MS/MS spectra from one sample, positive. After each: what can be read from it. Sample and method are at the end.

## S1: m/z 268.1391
[87.0446 155 C4H7O2+, 89.0602 999 C4H9O2+, 103.0757 863 C5H11O2+, 107.0717 64, 117.0549 165 C5H9O3+, 133.0859 706, 147.1035 196, 177.1124 130 C8H17O4+ (loss of C2H5NO3), 192.0775 72, 195.1226 808 C8H19O5+ (loss of C2H3NO2), 196.1289 94, 205.1077 73 C9H17O5+ (loss of CH5NO2), 223.1174 301 C9H19O6+ (loss of CH3NO), 253.1642 423]
-> C10H22NO7+; most likely C10H18O7 as [M+NH4]+. No structure assigned. Estimated probability 0.99. It comes off at 117 s.

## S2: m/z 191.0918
[83.0496 164 C5H7O+, 101.0601 472 C5H9O2+ (loss of C3H6O3), 111.0443 441 C6H7O2+ (loss of C2H8O3), 116.9663 277, 121.0761 90, 129.0547 342 C6H9O3+ (loss of C2H6O2), 133.0663 80, 139.9821 419, 149.0730 359, 155.0701 379, 163.0302 85, 167.9769 648, 173.0809 999, 174.0869 111]
-> C8H15O5+; most likely C8H14O5 as [M+H]+. No structure assigned. Estimated probability 0.99. It comes off at 78 s.
Chance of each structure for C8H14O5 [M+H]+: 6-(2-hydroxyethoxy)-6-oxohexanoic acid, O=C(O)CCCCC(=O)OCCO (0.37) | 5-(2-hydroxy-1,3-dioxolan-2-yl)pentanoic acid, O=C(O)CCCCC1(O)OCCO1 (0.04) | not listed (0.59)

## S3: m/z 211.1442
[86.0971 78 C5H12N+, 106.0654 181 C7H8N+, 108.0684 55, 112.1123 229 C7H14N+ (loss of C4H5NO2), 114.0929 58, 123.0918 471 C7H11N2+ (loss of C4H8O2), 124.0758 96 C7H10NO+ (loss of C4H9NO), 124.0953 83, 129.1386 238 C7H17N2+ (loss of C4H2O2), 130.0668 45, 149.0709 304 C8H9N2O+ (loss of C3H10O), 150.0743 65, 183.1490 99 C10H19N2O+ (loss of CO), 211.1441 999 C11H19N2O2+ (precursor)]
-> C11H19N2O2+; most likely C11H18N2O2 as [M+H]+. No structure assigned. Estimated probability 0.74. It comes off at 133 s.
Chance of each structure for C11H18N2O2 [M+H]+: Cyclo(proline-leucine), CC(C)CC1NC(=O)C2CCCN2C1=O (0.15) | not listed (0.85)

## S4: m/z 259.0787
[83.0506 20, 87.0454 27, 111.0456 29, 114.0928 43, 129.0558 19 C6H9O3+, 149.0247 9 C8H5O3+, 155.0701 155, 157.0478 8 C5H10NaO4+, 173.0832 47, 187.0603 99 C8H11O5+ (loss of CH5NaO2), 215.0548 10, 215.0938 16, 237.9116 17, 259.0785 999 C9H16NaO7+ (precursor)]
-> Ion formula C9H16NaO7+; adduct and structure open. Another ion of the same compound would help confirm this. Estimated probability 0.91. It comes off at 62 s.

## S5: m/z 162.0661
[80.9456 66, 92.0499 49 C6H6N+ (loss of C2H2N2O), 116.9664 233, 117.0451 32, 119.0606 999 C7H7N2+ (loss of HNCO), 120.0640 82, 138.9858 39, 139.9821 522, 145.0396 92 C8H5N2O+ (loss of NH3), 162.0661 429 C8H8N3O+ (precursor)]
-> C8H8N3O+; most likely C8H7N3O as [M+H]+. No structure assigned. Estimated probability 0.99. It comes off at 115 s.

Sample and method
Sample origin: Homo sapiens
Acquired on: Q Exactive
Preparation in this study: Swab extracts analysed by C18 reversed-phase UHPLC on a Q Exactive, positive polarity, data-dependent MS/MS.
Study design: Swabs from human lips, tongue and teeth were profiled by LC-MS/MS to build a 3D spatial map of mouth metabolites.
Material: mouth swab
Method: C18 RP-UHPLC, Q Exactive, positive mode
Project: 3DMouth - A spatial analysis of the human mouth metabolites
Keywords: Human, Swab, Mouth, Teeth
Repository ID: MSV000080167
